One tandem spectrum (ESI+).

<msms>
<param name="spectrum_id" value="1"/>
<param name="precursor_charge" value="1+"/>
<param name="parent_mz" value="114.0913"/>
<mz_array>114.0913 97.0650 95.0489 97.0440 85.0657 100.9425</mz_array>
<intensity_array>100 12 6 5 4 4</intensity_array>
<assignment>"C6H12NO+ (precursor)" "C6H9O+" "" "" "C5H9O+" ""</assignment>
</msms>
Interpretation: The ion is C6H12NO+. RT 87 s.

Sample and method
Source given for the study: environmental samples
Instrument: maXis
Material: house surface swab
Setting: houses along an urbanization gradient, Amazon
Project: Amazon urbanization - housing analysis
Keywords: urbanization, housing, Amazon, environment
Accession: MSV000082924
